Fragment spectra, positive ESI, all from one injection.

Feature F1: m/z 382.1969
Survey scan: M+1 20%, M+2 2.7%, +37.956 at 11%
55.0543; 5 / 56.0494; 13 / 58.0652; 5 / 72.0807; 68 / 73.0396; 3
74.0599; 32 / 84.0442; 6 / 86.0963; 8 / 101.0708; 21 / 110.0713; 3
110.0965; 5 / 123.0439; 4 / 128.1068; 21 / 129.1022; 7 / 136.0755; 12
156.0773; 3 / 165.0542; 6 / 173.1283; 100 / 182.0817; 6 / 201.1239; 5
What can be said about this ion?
Ion C18H28N3O6+, likely [M+H]+ of C18H27N3O6; structure open. Likely class: Polypeptides. Estimated probability 1.00. Observed at 466 s. Collision energy 50.
Peak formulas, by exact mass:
m/z 201.1239 C9H17N2O3+ (C9H11NO3 lost)
m/z 182.0817 C9H12NO3+
m/z 173.1283 C8H17N2O2+
m/z 165.0542 C9H9O3+
m/z 136.0755 C8H10NO+
m/z 129.1022 C6H13N2O+
m/z 128.1068 C7H14NO+
m/z 110.0965 C7H12N+
m/z 101.0708 C4H9N2O+
m/z 86.0963 C5H12N+
m/z 84.0442 C4H6NO+
m/z 74.0599 C3H8NO+
m/z 72.0807 C4H10N+
m/z 58.0652 C3H8N+
m/z 56.0494 C3H6N+
m/z 55.0543 C4H7+
Candidates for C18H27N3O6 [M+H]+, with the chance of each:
Thr-Val-Tyr, CC(C)C(NC(=O)C(N)C(C)O)C(=O)NC(Cc1ccc(O)cc1)C(=O)O, p=50%
Val-Thr-Tyr, CC(C)C(N)C(=O)NC(C(=O)NC(Cc1ccc(O)cc1)C(=O)O)C(C)O, p=4%
not listed, p=46%

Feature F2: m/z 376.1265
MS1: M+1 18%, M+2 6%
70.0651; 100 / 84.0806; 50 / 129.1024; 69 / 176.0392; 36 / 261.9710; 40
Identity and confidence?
Ion C16H23KN3O5+, likely [M+K]+ of C16H23N3O5; structure open. Another ion of the same compound would help confirm this. Estimated probability 0.93. Observed at 449 s. Collision energy 50.
Peak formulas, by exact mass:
m/z 129.1024 C6H13N2O+
m/z 84.0806 C5H10N+
m/z 70.0651 C4H8N+

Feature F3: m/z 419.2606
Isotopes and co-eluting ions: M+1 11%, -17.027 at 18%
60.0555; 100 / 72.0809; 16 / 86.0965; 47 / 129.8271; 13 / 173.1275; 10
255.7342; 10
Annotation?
Ion C17H35N6O6+; neutral C17H34N6O6, RDBE 4; structure open. Observed at 381 s. Collision energy 50.
Peak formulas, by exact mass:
m/z 173.1275 C8H17N2O2+
m/z 86.0965 C5H12N+
m/z 72.0809 C4H10N+

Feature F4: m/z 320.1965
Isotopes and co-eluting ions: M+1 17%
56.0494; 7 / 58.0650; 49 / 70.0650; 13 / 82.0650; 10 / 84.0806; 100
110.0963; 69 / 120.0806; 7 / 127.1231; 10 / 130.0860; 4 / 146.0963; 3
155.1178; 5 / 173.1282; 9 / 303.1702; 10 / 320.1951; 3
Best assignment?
Ion C17H26N3O3+, likely [M+H]+ of C17H25N3O3; structure open. Likely class: Carboxylic acids and derivatives. Estimated probability 0.96. Observed at 392 s. Collision energy 50.
Peak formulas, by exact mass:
m/z 320.1951 C17H26N3O3+ (precursor)
m/z 303.1702 C17H23N2O3+ (NH3 lost)
m/z 173.1282 C8H17N2O2+ (C9H9NO lost)
m/z 155.1178 C8H15N2O+ (C9H11NO2 lost)
m/z 127.1231 C7H15N2+ (C10H11NO3 lost)
m/z 120.0806 C8H10N+
m/z 110.0963 C7H12N+
m/z 84.0806 C5H10N+
m/z 82.0650 C5H8N+
m/z 70.0650 C4H8N+
m/z 58.0650 C3H8N+
m/z 56.0494 C3H6N+

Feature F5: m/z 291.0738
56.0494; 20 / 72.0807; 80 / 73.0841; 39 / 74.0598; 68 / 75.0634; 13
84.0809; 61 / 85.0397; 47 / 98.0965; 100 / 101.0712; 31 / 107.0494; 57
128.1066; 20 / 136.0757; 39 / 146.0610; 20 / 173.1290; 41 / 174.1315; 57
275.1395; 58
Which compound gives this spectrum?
[M+K]+ of C12H16N2O4: Ser-phe, NC(CO)C(=O)NC(Cc1ccccc1)C(=O)O, or an isomer much like it. Likely class: Carboxylic acids and derivatives. Another ion of the same compound would help confirm this. Estimated probability 0.92. Observed at 450 s. Collision energy 50.
Peak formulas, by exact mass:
m/z 136.0757 C8H10NO+ (C4H6KNO3 lost)
m/z 128.1066 C7H14NO+ (C5H2KNO3 lost)
m/z 107.0494 C7H7O+ (C5H9KN2O3 lost)
m/z 101.0712 C4H9N2O+ (C8H7KO3 lost)
m/z 98.0965 C6H12N+ (C6H4KNO4 lost)
m/z 85.0397 C3H5N2O+
m/z 84.0809 C5H10N+
m/z 74.0598 C3H8NO+
m/z 72.0807 C4H10N+
m/z 56.0494 C3H6N+

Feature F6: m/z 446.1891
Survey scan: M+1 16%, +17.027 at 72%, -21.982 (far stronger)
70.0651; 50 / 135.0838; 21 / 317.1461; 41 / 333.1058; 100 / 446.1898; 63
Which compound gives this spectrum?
The ion is C20H29N3NaO7+. Another ion of the same compound would help confirm this. Estimated probability 0.98. Observed at 427 s. Collision energy 50.
Peak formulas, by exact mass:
m/z 446.1898 C20H29N3NaO7+ (precursor)
m/z 333.1058 C14H18N2NaO6+ (C6H11NO lost)
m/z 317.1461 C15H22N2NaO4+ (C5H7NO3 lost)
m/z 70.0651 C4H8N+

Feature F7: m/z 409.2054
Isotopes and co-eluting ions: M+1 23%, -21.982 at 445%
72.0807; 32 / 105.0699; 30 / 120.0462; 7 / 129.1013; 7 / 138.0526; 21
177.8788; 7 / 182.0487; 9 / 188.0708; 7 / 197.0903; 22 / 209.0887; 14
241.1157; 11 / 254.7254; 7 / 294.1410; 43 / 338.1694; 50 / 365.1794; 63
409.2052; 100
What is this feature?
Ion C17H30N4NaO6+, likely [M+Na]+ of C17H30N4O6; structure open. Estimated probability 0.99. Observed at 426 s. Collision energy 50.
Peak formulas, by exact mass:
m/z 409.2052 C17H30N4NaO6+ (precursor)
m/z 365.1794 C15H26N4NaO5+ (C2H4O lost)
m/z 241.1157 C9H18N2NaO4+ (C8H12N2O2 lost)
m/z 197.0903 C7H14N2NaO3+
m/z 188.0708 C11H10NO2+
m/z 138.0526 C5H9NNaO2+
m/z 129.1013 C6H13N2O+
m/z 105.0699 C8H9+
m/z 72.0807 C4H10N+
Candidates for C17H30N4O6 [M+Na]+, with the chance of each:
CC(NC(=O)C1CCCN1C(=O)C(NC(=O)C(N)C(C)C)C(C)O)C(=O)O (in silico), p=13%
CC(C)C(NC(=O)C(N)C(C)O)C(=O)N1CCCC1C(=O)N(C)CC(=O)O, p=7%
not listed, p=80%

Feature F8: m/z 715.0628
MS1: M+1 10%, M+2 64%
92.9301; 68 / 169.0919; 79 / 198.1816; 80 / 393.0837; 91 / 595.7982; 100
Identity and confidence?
Unassigned. Observed at 488 s. Collision energy 50.

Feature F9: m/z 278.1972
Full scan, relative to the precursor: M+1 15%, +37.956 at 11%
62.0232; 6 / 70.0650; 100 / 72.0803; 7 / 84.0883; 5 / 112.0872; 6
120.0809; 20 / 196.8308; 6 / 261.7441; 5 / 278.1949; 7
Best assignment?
The ion is C14H24N5O+. Estimated probability 0.90. Observed at 459 s. Collision energy 50.
Peak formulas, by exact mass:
m/z 278.1949 C14H24N5O+ (precursor)
m/z 120.0809 C8H10N+ (C6H14N4O lost)
m/z 112.0872 C5H10N3+ (C9H14N2O lost)
m/z 72.0803 C4H10N+
m/z 70.0650 C4H8N+

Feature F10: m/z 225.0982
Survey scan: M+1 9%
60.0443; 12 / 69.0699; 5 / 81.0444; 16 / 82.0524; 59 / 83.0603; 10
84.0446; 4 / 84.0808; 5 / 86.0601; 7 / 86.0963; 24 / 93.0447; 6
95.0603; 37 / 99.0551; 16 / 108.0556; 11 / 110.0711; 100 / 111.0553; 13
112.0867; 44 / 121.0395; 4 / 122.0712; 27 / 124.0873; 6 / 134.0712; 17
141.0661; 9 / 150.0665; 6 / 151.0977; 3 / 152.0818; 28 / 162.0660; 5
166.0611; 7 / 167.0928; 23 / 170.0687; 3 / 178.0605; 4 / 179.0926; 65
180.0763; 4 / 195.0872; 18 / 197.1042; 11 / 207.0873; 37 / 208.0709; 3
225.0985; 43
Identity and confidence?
The ion is C9H13N4O3+. Likely class: Carboxylic acids and derivatives. Estimated probability 0.99. Observed at 462 s. Collision energy 50.
Peak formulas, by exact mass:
m/z 225.0985 C9H13N4O3+ (precursor)
m/z 207.0873 C9H11N4O2+ (H2O lost)
m/z 195.0872 C8H11N4O2+ (CH2O lost)
m/z 179.0926 C8H11N4O+ (CH2O2 lost)
m/z 167.0928 C7H11N4O+ (C2H2O2 lost)
m/z 166.0611 C7H8N3O2+ (C2H5NO lost)
m/z 162.0660 C8H8N3O+ (CH5NO2 lost)
m/z 152.0818 C7H10N3O+ (C2H3NO2 lost)
m/z 150.0665 C7H8N3O+ (C2H5NO2 lost)
m/z 141.0661 C6H9N2O2+ (C3H4N2O lost)
m/z 134.0712 C7H8N3+ (C2H5NO3 lost)
m/z 124.0873 C6H10N3+ (C3H3NO3 lost)
m/z 122.0712 C6H8N3+ (C3H5NO3 lost)
m/z 121.0395 C6H5N2O+ (C3H8N2O2 lost)
m/z 112.0867 C5H10N3+ (C4H3NO3 lost)
m/z 111.0553 C5H7N2O+ (C4H6N2O2 lost)
m/z 110.0711 C5H8N3+ (C4H5NO3 lost)
m/z 108.0556 C5H6N3+ (C4H7NO3 lost)
m/z 99.0551 C4H7N2O+ (C5H6N2O2 lost)
m/z 95.0603 C5H7N2+ (C4H6N2O3 lost)
m/z 93.0447 C5H5N2+ (C4H8N2O3 lost)
m/z 86.0601 C4H8NO+ (C5H5N3O2 lost)
m/z 84.0808 C5H10N+ (C4H3N3O3 lost)
m/z 83.0603 C4H7N2+ (C5H6N2O3 lost)
m/z 81.0444 C4H5N2+ (C5H8N2O3 lost)
m/z 69.0699 C5H9+ (C4H4N4O3 lost)
m/z 60.0443 C2H6NO+ (C7H7N3O2 lost)

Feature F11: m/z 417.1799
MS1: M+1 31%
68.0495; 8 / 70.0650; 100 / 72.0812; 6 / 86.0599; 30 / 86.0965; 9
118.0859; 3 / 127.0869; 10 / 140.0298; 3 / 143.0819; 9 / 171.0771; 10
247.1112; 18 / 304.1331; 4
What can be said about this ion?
Ion C17H29N4O6S+, likely [M+H]+ of C17H28N4O6S; structure open. Estimated probability 0.95. Observed at 428 s. Collision energy 50.
Peak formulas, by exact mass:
m/z 247.1112 C10H19N2O3S+ (C7H10N2O3 lost)
m/z 171.0771 C7H11N2O3+
m/z 143.0819 C6H11N2O2+
m/z 127.0869 C6H11N2O+
m/z 86.0965 C5H12N+
m/z 86.0599 C4H8NO+
m/z 72.0812 C4H10N+
m/z 70.0650 C4H8N+
m/z 68.0495 C4H6N+
Candidates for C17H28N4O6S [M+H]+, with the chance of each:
CSCCC(NC(=O)C1CCCN1C(=O)CNC(=O)C1CC(O)CN1)C(=O)O (in silico), p=11%
CSCCC(NC(=O)C1CCCN1C(=O)C1CC(O)CN1C(=O)CN)C(=O)O (in silico), p=4%
not listed, p=85%

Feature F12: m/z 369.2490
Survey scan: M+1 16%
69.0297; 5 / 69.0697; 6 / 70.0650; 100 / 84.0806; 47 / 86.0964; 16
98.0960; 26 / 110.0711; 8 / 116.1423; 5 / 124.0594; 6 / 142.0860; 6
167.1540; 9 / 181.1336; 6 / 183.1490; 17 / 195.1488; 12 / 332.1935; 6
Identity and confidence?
Best ion formula, uncertain: C18H33N4O4+. Estimated probability 0.65. Observed at 376 s. Collision energy 50.
Peak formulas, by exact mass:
m/z 195.1488 C11H19N2O+ (C7H14N2O3 lost)
m/z 183.1490 C10H19N2O+ (C8H14N2O3 lost)
m/z 181.1336 C10H17N2O+ (C8H16N2O3 lost)
m/z 167.1540 C10H19N2+
m/z 142.0860 C7H12NO2+
m/z 116.1423 C7H18N+
m/z 110.0711 C5H8N3+
m/z 98.0960 C6H12N+
m/z 86.0964 C5H12N+
m/z 84.0806 C5H10N+
m/z 70.0650 C4H8N+
m/z 69.0697 C5H9+

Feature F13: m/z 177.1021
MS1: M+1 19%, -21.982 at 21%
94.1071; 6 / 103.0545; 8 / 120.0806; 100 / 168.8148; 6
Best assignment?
The ion is C10H13N2O+. Possibly formed in the source. Estimated probability 1.00. Observed at 426 s. Collision energy 50.
Peak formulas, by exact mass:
m/z 120.0806 C8H10N+ (C2H3NO lost)
m/z 103.0545 C8H7+ (C2H6N2O lost)

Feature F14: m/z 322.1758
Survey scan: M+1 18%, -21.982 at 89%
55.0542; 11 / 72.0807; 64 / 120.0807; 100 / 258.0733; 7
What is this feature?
Ion C16H24N3O4+, likely [M+H]+ of C16H23N3O4; structure open. Estimated probability 1.00. Observed at 335 s. Collision energy 50.
Peak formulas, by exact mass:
m/z 120.0807 C8H10N+
m/z 72.0807 C4H10N+
m/z 55.0542 C4H7+
Candidates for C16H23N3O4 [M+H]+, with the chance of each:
Val-Phe-Gly, CC(C)C(N)C(=O)NC(Cc1ccccc1)C(=O)NCC(=O)O, p=12%
not listed, p=88%

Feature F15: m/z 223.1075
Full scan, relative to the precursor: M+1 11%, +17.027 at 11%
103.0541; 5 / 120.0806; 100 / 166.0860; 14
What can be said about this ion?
The ion is C11H15N2O3+. Likely class: Carboxylic acids and derivatives. Estimated probability 1.00. Observed at 425 s. Collision energy 50.
Peak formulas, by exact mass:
m/z 166.0860 C9H12NO2+ (C2H3NO lost)
m/z 120.0806 C8H10N+ (C3H5NO3 lost)
m/z 103.0541 C8H7+ (C3H8N2O3 lost)

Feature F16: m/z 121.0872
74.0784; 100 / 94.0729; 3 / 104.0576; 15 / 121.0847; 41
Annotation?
No confident match or formula. Observed at 429 s. Collision energy 50.

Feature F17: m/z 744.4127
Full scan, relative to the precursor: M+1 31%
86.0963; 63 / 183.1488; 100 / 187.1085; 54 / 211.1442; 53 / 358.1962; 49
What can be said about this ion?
Unassigned. Observed at 419 s. Collision energy 50.

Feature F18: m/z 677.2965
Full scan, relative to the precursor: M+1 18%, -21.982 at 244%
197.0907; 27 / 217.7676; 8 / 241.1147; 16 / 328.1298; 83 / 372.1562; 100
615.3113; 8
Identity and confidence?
Unassigned. Observed at 365 s. Collision energy 50.

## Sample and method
Source: Escherichia coli
MS platform: Thermo Orbitrap Exploris 240
Sample metadata: strain: clinical isolate; treatment: untreated growth control; material: culture supernatant; time: 2 h; timepoint: 2h; sample source: E coli bacteria medium supernatant
Project: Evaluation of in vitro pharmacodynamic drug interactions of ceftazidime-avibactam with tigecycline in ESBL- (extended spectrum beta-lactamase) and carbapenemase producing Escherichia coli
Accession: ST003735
